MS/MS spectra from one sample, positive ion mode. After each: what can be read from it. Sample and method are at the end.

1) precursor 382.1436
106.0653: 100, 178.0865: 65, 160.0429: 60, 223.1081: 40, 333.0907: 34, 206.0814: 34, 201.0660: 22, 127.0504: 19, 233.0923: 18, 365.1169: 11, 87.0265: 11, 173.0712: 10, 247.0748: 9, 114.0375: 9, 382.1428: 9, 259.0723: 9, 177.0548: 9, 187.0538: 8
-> C17H24N3O5S+; most likely C17H23N3O5S as [M+H]+. No structure assigned. Class: Carboxylic acids and derivatives. Retention time: 2.5 min.
Possible structures for C17H23N3O5S [M+H]+ (probability): COC(=O)C(NC(=O)C(N)c1ccccc1)C1NC(C(=O)O)C(C)(C)S1 (in silico), p=0.14 | none of these, p=0.86

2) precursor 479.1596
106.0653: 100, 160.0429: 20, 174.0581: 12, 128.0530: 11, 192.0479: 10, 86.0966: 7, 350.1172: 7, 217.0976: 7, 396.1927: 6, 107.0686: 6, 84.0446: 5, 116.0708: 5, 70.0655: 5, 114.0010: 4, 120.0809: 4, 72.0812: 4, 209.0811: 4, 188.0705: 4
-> C21H27N4O7S+; most likely C21H26N4O7S as [M+H]+. No structure assigned. Class: Peptidomimetics. Retention time: 2.5 min.
Possible structures (probability): CC1(C)SC2C(NC(=O)C(NC(=O)CCC(N)C(=O)O)c3ccccc3)C(=O)N2C1C(=O)O as [M+H]+ (in silico), p=0.20 | Lenampicillin, Cc1oc(=O)oc1COC(=O)C1N2C(=O)C(NC(=O)C(N)c3ccccc3)C2SC1(C)C as [M+NH4]+, p=0.07 | none of these, p=0.73

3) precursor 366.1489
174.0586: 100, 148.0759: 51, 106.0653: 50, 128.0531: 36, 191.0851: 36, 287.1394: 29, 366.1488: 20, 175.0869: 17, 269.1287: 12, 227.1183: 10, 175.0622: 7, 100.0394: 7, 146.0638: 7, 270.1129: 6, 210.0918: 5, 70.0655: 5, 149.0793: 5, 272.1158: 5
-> C17H24N3O4S+; most likely C17H23N3O4S as [M+H]+. No structure assigned. Retention time: 2.5 min.
Possible structures for C17H23N3O4S [M+H]+ (probability): CC(=O)NC(C(=O)NCC1NC(C(=O)O)C(C)(C)S1)c1ccccc1 (in silico), p=0.15 | CC(=O)C(NC(=O)C(N)c1ccccc1)C1NC(C(=O)O)C(C)(C)S1, p=0.09 | none of these, p=0.76

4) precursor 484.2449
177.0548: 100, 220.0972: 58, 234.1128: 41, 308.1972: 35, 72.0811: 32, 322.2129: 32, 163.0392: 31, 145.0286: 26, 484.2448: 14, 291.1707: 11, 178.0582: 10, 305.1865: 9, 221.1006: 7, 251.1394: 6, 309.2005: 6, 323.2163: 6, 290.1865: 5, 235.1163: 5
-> Assigned ions: 322.2129 C17H28N3O3+, 308.1972 C16H26N3O3+, 291.1707 C16H23N2O3+, 220.0972 C12H14NO3+, 177.0548 C10H9O3+, 163.0392 C9H7O3+. [M+H]+ of C26H33N3O6. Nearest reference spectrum Caffeoyl,feruloyl-spermidine, COc1cc(C=CC(=O)NCCCCNCCCNC(=O)C=Cc2ccc(O)c(O)c2)ccc1O; the fit is partial, so an isomer is as likely. (Cinnamic acids and derivatives). Retention time: 2.6 min.

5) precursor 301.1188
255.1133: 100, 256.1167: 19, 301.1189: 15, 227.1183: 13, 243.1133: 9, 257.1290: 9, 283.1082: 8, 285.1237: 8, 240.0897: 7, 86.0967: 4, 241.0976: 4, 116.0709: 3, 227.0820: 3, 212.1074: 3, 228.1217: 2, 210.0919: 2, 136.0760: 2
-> C16H17N2O4+; most likely C16H16N2O4 as [M+H]+. No structure assigned. Retention time: 2.6 min.

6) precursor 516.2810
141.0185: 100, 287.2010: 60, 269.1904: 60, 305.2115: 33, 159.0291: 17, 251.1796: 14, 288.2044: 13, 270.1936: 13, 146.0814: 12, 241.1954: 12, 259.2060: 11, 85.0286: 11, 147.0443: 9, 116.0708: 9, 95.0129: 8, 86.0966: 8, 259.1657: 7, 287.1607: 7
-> Fragments: 305.2115 C19H29O3+, 287.2010 C19H27O2+, 269.1904 C19H25O+, 141.0185 C6H5O4+. C25H42NO10+; most likely C25H38O10 as [M+NH4]+. No structure assigned. Retention time: 2.6 min.

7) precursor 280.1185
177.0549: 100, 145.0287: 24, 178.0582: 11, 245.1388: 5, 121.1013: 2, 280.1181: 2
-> Peaks explained: 177.0549 C10H9O3+, 145.0287 C9H5O2+. Ion formula C14H18NO5+; adduct and structure open. Retention time: 2.6 min.

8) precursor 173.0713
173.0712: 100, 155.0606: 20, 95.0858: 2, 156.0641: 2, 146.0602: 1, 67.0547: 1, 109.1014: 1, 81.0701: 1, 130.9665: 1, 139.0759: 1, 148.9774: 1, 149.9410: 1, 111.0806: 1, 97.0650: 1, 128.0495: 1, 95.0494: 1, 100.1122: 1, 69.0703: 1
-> C10H9N2O+; most likely C10H8N2O as [M+H]+. No structure assigned. Retention time: 2.6 min.

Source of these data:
Organism or sample type: Mus musculus
Mass spectrometer: Q Exactive
Method: C18 positive mode DDA Q Exactive
Material: feces
Project: Maternal Infant Mouse Antibiotics
Repository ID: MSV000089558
